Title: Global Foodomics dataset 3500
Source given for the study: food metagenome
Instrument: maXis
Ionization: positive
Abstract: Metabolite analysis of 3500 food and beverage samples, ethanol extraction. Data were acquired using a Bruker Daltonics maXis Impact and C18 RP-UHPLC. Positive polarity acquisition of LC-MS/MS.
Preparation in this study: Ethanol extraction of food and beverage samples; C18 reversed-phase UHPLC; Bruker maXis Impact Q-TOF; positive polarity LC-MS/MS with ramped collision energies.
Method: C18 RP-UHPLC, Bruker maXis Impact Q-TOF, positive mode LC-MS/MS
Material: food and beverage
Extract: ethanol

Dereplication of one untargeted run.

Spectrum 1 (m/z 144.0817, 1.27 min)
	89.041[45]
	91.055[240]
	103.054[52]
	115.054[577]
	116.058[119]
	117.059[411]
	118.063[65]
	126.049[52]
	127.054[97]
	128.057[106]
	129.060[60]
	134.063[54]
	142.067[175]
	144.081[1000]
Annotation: Ion formula C10H10N+; adduct and structure open. Likely class: Indoles and derivatives.
Assigned peaks: 91.055: C7H7+ (C3H3N lost); 103.054: C8H7+ (C2H3N lost); 115.054: C9H7+ (CH3N lost); 117.059: C8H7N+•; 127.054: C10H7+ (NH3 lost); 144.081: C10H10N+ precursor

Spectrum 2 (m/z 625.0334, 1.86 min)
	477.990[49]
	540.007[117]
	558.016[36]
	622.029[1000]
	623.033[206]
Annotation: Not annotated.

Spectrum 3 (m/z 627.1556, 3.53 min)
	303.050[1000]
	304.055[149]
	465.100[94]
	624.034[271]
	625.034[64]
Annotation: Ion formula C27H31O17+; adduct and structure open. Likely class: Flavonoids.
Assigned peaks: 303.050: C15H11O7+
Structure candidates, most likely first: Delphinidin 3,5-diglucoside, OCC1OC(Oc2cc3c(OC4OC(CO)C(O)C(O)C4O)cc(O)cc3[o+]c2-c2cc(O)c(O)c(O)c2)C(O)C(O)C1O as [M]+ 0.18; q-Gal-glu, O=c1c(OC2OC(CO)C(O)C(O)C2O)c(-c2ccc(O)c(O)c2)oc2cc(OC3OC(CO)C(O)C(O)C3O)cc(O)c12 as [M+H]+ 0.08; none of these 0.74

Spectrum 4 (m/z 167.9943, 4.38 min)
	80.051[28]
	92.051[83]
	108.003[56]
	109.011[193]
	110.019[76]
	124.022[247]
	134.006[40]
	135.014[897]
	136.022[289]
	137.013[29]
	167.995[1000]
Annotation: Level 2: 2-Mercaptobenzothiazole | C7H5NS2 | [M+H]+ | S=c1[nH]c2ccccc2s1. (Benzothiazoles).
Assigned peaks: 92.051: C6H6N+ (CS2 lost); 109.011: C6H5S+ (CHNS lost); 124.022: C6H6NS+ (CS lost); 134.006: C7H4NS+ (H2S lost); 135.014: C7H5NS+•; 136.022: C7H6NS+ (S lost); 167.995: C7H6NS2+ precursor

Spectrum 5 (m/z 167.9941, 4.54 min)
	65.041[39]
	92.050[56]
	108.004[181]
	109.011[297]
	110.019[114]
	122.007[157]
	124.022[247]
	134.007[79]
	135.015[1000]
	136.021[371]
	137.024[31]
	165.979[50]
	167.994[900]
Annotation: [M+H]+, C7H5NS2, S=c1[nH]c2ccccc2s1, 2-Mercaptobenzothiazole [level 2]. Class: Benzothiazoles.
Assigned peaks: 92.050: C6H6N+ (CS2 lost); 108.004: C6H4S+•; 109.011: C6H5S+ (CHNS lost); 110.019: C6H6S+•; 124.022: C6H6NS+ (CS lost); 134.007: C7H4NS+ (H2S lost); 135.015: C7H5NS+•; 167.994: C7H6NS2+ precursor

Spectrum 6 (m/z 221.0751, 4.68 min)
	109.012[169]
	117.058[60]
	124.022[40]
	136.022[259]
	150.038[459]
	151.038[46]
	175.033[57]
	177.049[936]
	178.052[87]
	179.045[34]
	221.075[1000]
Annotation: Level 2: 2-(4-Morpholinyl)benzothiazole | C11H12N2OS | [M+H]+ | c1ccc2sc(N3CCOCC3)nc2c1 Stereochemistry is not determined. Belongs to Organoheterocyclic compounds > Benzothiazoles.
Assigned peaks: 109.012: C6H5S+ (C5H8N2O lost); 124.022: C6H6NS+ (C5H7NO lost); 136.022: C7H6NS+ (piece *c1nc2ccccc2s1); 150.038: C8H8NS+ (C3H5NO lost); 175.033: C9H7N2S+ (C2H6O lost); 177.049: C9H9N2S+ (C2H4O lost); 221.075: C11H13N2OS+ precursor

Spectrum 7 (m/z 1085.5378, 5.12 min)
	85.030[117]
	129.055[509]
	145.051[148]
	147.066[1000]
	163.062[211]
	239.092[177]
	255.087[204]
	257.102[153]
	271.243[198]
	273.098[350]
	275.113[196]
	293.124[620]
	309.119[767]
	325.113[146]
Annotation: Putatively Capsianoside ii (C50H84O25, [M+H]+): C=CC(C)(CCC=C(C)CCC=C(C)CCC=C(C)COC1OC(C)C(O)C(OC2OC(COC3OC(C)C(O)C(O)C3O)C(O)C(O)C2O)C1O)OC1OC(CO)C(O)C(O)C1OC1OC(CO)C(O)C(O)C1O A positional isomer or stereoisomer could give the same spectrum. Class: Prenol lipids.
Assigned peaks: 85.030: C4H5O2+; 129.055: C6H9O3+; 145.051: C6H9O4+; 147.066: C6H11O4+; 163.062: C6H11O5+; 239.092: C12H15O5+; 255.087: C12H15O6+; 271.243: C20H31+; 273.098: C12H17O7+; 275.113: C12H19O7+; 293.124: C12H21O8+; 309.119: C12H21O9+; 325.113: C12H21O10+

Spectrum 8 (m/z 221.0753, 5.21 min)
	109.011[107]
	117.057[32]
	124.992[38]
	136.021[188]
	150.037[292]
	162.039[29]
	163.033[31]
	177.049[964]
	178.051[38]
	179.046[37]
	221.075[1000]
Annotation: 2-(4-Morpholinyl)benzothiazole, c1ccc2sc(N3CCOCC3)nc2c1; C11H12N2OS, [M+H]+. No standard was run. Likely class: Benzothiazoles.
Assigned peaks: 109.011: C6H5S+ (C5H8N2O lost); 136.021: C7H6NS+ (piece *c1nc2ccccc2s1); 150.037: C8H8NS+ (C3H5NO lost); 177.049: C9H9N2S+ (C2H4O lost); 221.075: C11H13N2OS+ precursor
Structure candidates for C11H12N2OS [M+H]+, most likely first: 2-(4-Morpholinyl)benzothiazole, c1ccc2sc(N3CCOCC3)nc2c1 0.94; none of these 0.06

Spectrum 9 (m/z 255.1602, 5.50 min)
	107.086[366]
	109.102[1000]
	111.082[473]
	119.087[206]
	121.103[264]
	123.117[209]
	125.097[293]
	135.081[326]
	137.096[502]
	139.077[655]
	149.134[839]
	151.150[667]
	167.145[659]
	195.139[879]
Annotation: Ion formula C14H23O4+; adduct and structure open.
Assigned peaks: 107.086: C8H11+ (C6H12O4 lost); 109.102: C8H13+ (C6H10O4 lost); 111.082: C7H11O+ (C7H12O3 lost); 119.087: C9H11+ (C5H12O4 lost); 121.103: C9H13+ (C5H10O4 lost); 123.117: C9H15+ (C5H8O4 lost); 125.097: C8H13O+ (C6H10O3 lost); 135.081: C9H11O+ (C5H12O3 lost); 137.096: C9H13O+ (C5H10O3 lost); 139.077: C8H11O2+ (C6H12O2 lost); 149.134: C11H17+ (C3H6O4 lost); 151.150: C11H19+ (C3H4O4 lost); 167.145: C11H19O+ (C3H4O3 lost); 195.139: C12H19O2+ (C2H4O2 lost)

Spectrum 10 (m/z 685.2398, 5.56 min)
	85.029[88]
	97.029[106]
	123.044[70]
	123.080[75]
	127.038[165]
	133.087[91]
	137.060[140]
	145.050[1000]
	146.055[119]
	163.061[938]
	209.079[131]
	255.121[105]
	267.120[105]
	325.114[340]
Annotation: Ion formula C24H45O22+; adduct and structure open.
Assigned peaks: 85.029: C4H5O2+; 97.029: C5H5O2+; 133.087: C6H13O3+; 145.050: C6H9O4+; 163.061: C6H11O5+; 267.120: C21H15+; 325.114: C12H21O10+

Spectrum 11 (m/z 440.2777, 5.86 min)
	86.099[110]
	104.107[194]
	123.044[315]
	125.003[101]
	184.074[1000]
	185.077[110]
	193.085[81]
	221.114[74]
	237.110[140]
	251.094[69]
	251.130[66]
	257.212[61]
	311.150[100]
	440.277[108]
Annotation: LPC 12:0, C20H42NO7P, [M+H]+; lysophosphatidylcholine by its class-specific fragments.
Assigned peaks: 104.107: C5H14NO+; 184.074: C5H15NO4P+; 257.212: C15H29O3+ (C5H14NO4P lost); 440.277: C20H43NO7P+ precursor

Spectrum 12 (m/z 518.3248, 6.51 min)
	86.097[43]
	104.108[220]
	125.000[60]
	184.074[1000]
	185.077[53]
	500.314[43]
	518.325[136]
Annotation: Lipid: LPC 18:3 (C26H48NO7P, [M+H]+). The chain is known only by its carbons and double bonds.
Assigned peaks: 86.097: C5H12N+; 104.108: C5H14NO+; 125.000: C2H6O4P+; 184.074: C5H15NO4P+; 500.314: C26H47NO6P+ (H2O lost); 518.325: C26H49NO7P+ precursor

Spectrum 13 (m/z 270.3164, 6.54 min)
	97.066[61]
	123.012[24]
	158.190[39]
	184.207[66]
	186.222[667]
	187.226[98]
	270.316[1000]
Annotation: Ion formula C18H40N+; adduct and structure open. Likely class: Organonitrogen compounds.
Assigned peaks: 158.190: C10H24N+ (C8H16 lost); 184.207: C12H26N+ (C6H14 lost); 186.222: C12H28N+ (C6H12 lost); 270.316: C18H40N+ precursor

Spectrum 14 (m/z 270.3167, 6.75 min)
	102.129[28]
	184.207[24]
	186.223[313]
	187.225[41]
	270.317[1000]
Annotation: Ion formula C18H40N+; adduct and structure open. Likely class: Organonitrogen compounds. Possibly formed in the source.
Assigned peaks: 102.129: C6H16N+ (C12H24 lost); 184.207: C12H26N+ (C6H14 lost); 186.223: C12H28N+ (C6H12 lost); 270.317: C18H40N+ precursor

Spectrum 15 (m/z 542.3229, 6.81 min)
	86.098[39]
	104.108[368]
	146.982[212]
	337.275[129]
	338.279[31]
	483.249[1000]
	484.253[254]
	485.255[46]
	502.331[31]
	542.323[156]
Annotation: Likely formula C26H50NO7P ([M+Na]+, ion C26H50NNaO7P+). Likely class: Glycerophospholipids.
Assigned peaks: 104.108: C5H14NO+; 146.982: C2H5NaO4P+; 483.249: C23H41NaO7P+ (C3H9N lost)

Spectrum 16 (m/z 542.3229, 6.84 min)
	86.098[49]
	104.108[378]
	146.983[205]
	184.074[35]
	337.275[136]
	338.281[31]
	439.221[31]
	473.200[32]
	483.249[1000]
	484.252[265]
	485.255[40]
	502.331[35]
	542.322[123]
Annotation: Likely formula C26H50NO7P ([M+Na]+, ion C26H50NNaO7P+). Likely class: Glycerophospholipids.
Assigned peaks: 86.098: C5H12N+; 104.108: C5H14NO+; 146.983: C2H5NaO4P+; 483.249: C23H41NaO7P+ (C3H9N lost); 542.322: C26H50NNaO7P+ precursor

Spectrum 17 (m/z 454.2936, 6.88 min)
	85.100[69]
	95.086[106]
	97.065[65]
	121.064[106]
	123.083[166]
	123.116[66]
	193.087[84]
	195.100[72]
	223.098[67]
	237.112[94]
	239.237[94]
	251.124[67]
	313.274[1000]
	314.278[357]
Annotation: Fragments are those of a lysophosphatidylethanolamine. Mass fits LPE 16:0, C21H44NO7P, as [M+H]+.
Assigned peaks: 95.086: C7H11+; 97.065: C6H9O+; 193.087: C11H13O3+; 223.098: C12H15O4+; 239.237: C16H31O+; 313.274: C19H37O3+ (C2H8NO4P lost)

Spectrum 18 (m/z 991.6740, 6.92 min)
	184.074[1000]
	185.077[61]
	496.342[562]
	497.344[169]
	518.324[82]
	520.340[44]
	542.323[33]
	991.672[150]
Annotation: Ion formula C48H101N2O14P2+; adduct and structure open. Likely class: Glycerophospholipids.
Assigned peaks: 184.074: C5H15NO4P+; 496.342: C24H51NO7P+; 991.672: C48H101N2O14P2+ precursor

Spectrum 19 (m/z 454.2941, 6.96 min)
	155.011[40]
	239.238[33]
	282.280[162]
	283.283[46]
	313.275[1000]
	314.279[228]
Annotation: Level 3: LPE 16:0 | C21H44NO7P | [M+H]+. The spectrum gives chain length, not branching or attachment site.
Assigned peaks: 282.280: C18H36NO+ (C3H9O6P lost); 313.275: C19H37O3+ (C2H8NO4P lost)

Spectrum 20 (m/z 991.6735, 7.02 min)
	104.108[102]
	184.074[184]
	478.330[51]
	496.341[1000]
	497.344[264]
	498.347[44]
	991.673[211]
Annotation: Ion formula C48H101N2O14P2+; adduct and structure open. Likely class: Glycerophospholipids.
Assigned peaks: 104.108: C5H14NO+; 184.074: C5H15NO4P+; 991.673: C48H101N2O14P2+ precursor

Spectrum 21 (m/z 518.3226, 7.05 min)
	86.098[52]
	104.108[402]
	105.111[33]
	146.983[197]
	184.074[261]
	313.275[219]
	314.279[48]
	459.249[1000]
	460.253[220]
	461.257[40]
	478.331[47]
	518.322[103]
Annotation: C24H50NO7P, [M+Na]+: LPC 16:0 or an isomer (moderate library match). Compound class: lysophosphatidylcholine.
Assigned peaks: 86.098: C5H12N+; 104.108: C5H14NO+; 146.983: C2H5NaO4P+; 313.275: C19H37O3+; 459.249: C21H41NaO7P+ (C3H9N lost); 518.322: C24H50NNaO7P+ precursor

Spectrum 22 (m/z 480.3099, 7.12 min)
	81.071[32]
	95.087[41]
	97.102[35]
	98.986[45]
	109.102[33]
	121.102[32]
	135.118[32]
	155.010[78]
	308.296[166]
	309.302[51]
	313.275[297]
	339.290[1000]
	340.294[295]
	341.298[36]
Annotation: LPE 18:1, C23H46NO7P, [M+H]+; lysophosphatidylethanolamine by its class-specific fragments. Double-bond position and branching are not determined.
Assigned peaks: 95.087: C7H11+; 98.986: H4O4P+; 155.010: C3H8O5P+; 308.296: C20H38NO+ (C3H9O6P lost); 313.275: C19H37O3+ (C4H10NO4P lost); 339.290: C21H39O3+ (C2H8NO4P lost)

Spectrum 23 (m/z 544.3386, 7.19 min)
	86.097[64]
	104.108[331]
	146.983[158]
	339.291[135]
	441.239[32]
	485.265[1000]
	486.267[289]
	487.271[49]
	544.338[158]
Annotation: [M+Na]+ of C26H52NO7P. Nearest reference: LPC 18:1; the fit is partial. Compound class: lysophosphatidylcholine.
Assigned peaks: 86.097: C5H12N+; 104.108: C5H14NO+; 146.983: C2H5NaO4P+; 441.239: C21H39NaO6P+ (C5H13NO lost); 485.265: C23H43NaO7P+ (C3H9N lost); 544.338: C26H52NNaO7P+ precursor

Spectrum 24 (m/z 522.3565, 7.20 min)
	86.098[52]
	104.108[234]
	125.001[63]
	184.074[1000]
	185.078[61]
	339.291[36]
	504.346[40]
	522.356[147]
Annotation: Fragments are those of a lysophosphatidylcholine. Mass fits LPC 18:1, C26H52NO7P, as [M+H]+.
Assigned peaks: 86.098: C5H12N+; 104.108: C5H14NO+; 125.001: C2H6O4P+; 184.074: C5H15NO4P+; 522.356: C26H53NO7P+ precursor

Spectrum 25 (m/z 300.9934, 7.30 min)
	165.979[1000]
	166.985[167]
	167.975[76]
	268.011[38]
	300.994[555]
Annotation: Likely formula C14H8N2S3 ([M+H]+, ion C14H9N2S3+).
Assigned peaks: 165.979: C7H4NS2+ (C7H5NS lost); 300.994: C14H9N2S3+ precursor
Structure candidates for C14H8N2S3 [M+H]+, most likely first: 2-(1,3-benzothiazol-2-ylsulfanyl)-1,3-benzothiazole, c1ccc2sc(Sc3nc4ccccc4s3)nc2c1 0.31; 1-isothiocyanato-4-(4-isothiocyanatophenyl)sulfanylbenzene, S=C=Nc1ccc(Sc2ccc(N=C=S)cc2)cc1 0.06; none of these 0.63

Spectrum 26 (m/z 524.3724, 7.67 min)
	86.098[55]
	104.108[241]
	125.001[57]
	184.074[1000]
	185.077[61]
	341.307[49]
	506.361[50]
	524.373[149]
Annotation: [M+H]+ of LPC 18:0, C26H54NO7P (rule-based lipid annotation). Branching and the place of the chain on the backbone are not determined.
Assigned peaks: 86.098: C5H12N+; 104.108: C5H14NO+; 125.001: C2H6O4P+; 184.074: C5H15NO4P+; 341.307: C21H41O3+ (C5H14NO4P lost); 506.361: C26H53NO6P+ (H2O lost); 524.373: C26H55NO7P+ precursor

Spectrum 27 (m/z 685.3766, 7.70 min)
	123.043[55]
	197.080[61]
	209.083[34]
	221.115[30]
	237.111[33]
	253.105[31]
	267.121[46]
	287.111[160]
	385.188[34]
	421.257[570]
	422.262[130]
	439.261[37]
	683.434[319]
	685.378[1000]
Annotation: No confident match or formula.

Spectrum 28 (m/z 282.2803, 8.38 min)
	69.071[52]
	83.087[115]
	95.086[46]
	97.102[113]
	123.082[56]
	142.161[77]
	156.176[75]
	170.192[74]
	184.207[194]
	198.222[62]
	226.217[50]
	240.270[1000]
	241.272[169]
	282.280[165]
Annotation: Ion formula C18H36NO+; adduct and structure open.
Assigned peaks: 69.071: C5H9+; 83.087: C6H11+ (C12H25NO lost); 95.086: C7H11+ (C11H25NO lost); 97.102: C7H13+ (C11H23NO lost); 142.161: C9H20N+ (C9H16O lost); 156.176: C10H22N+ (C8H14O lost); 170.192: C11H24N+ (C7H12O lost); 184.207: C12H26N+ (C6H10O lost); 198.222: C13H28N+ (C5H8O lost); 226.217: C14H28NO+ (C4H8 lost); 240.270: C16H34N+ (C2H2O lost); 282.280: C18H36NO+ precursor
Structure candidates for C18H35NO [M+H]+, most likely first: CCCCCCC=CCCCCCCCCNC(C)=O (in silico) 0.16; none of these 0.84

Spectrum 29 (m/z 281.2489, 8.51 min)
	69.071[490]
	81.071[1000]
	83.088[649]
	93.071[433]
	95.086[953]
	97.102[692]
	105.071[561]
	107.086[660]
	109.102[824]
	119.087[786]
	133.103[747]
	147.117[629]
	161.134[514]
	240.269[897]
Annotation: Ion formula C18H33O2+; adduct and structure open. Likely class: Fatty Acyls.
Assigned peaks: 69.071: C5H9+; 81.071: C6H9+; 93.071: C7H9+ (C11H24O2 lost); 95.086: C7H11+ (C11H22O2 lost); 97.102: C7H13+ (C11H20O2 lost); 105.071: C8H9+ (C10H24O2 lost); 107.086: C8H11+ (C10H22O2 lost); 109.102: C8H13+ (C10H20O2 lost); 119.087: C9H11+ (C9H22O2 lost); 133.103: C10H13+ (C8H20O2 lost); 147.117: C11H15+ (C7H18O2 lost)

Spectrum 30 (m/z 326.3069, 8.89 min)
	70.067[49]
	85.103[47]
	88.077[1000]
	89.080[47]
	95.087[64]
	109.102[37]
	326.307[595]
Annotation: Ion formula C20H40NO2+; adduct and structure open.
Assigned peaks: 70.067: C4H8N+; 85.103: C6H13+; 88.077: C4H10NO+; 95.087: C7H11+; 326.307: C20H40NO2+ precursor

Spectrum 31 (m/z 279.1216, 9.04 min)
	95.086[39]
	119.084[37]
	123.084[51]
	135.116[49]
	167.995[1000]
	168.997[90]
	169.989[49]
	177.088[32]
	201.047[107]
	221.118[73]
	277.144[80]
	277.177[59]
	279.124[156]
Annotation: No annotation.

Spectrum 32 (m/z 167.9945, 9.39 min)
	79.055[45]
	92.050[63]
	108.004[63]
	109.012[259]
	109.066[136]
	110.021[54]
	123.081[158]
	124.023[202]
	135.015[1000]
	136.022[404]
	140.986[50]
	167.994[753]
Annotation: Level 2: 2-Mercaptobenzothiazole | C7H5NS2 | [M+H]+ | c1ccc2[nH]c(=S)sc2c1. Class: Organoheterocyclic compounds / Benzothiazoles.
Assigned peaks: 92.050: C6H6N+ (CS2 lost); 109.012: C6H5S+ (CHNS lost); 124.023: C6H6NS+ (CS lost); 135.015: C7H5NS+•; 136.022: C7H6NS+ (S lost); 167.994: C7H6NS2+ precursor

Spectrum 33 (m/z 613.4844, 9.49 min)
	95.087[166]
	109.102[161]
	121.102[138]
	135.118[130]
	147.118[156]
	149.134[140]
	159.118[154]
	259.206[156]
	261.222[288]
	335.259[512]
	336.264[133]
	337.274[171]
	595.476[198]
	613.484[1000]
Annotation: Likely formula C39H64O5 ([M+H]+, ion C39H65O5+). Likely class: Glycerolipids.
Assigned peaks: 95.087: C7H11+; 109.102: C8H13+; 121.102: C9H13+; 135.118: C10H15+; 147.118: C11H15+; 149.134: C11H17+; 159.118: C12H15+; 259.206: C18H27O+; 261.222: C18H29O+; 335.259: C21H35O3+; 337.274: C21H37O3+; 595.476: C39H63O4+ (H2O lost); 613.484: C39H65O5+ precursor
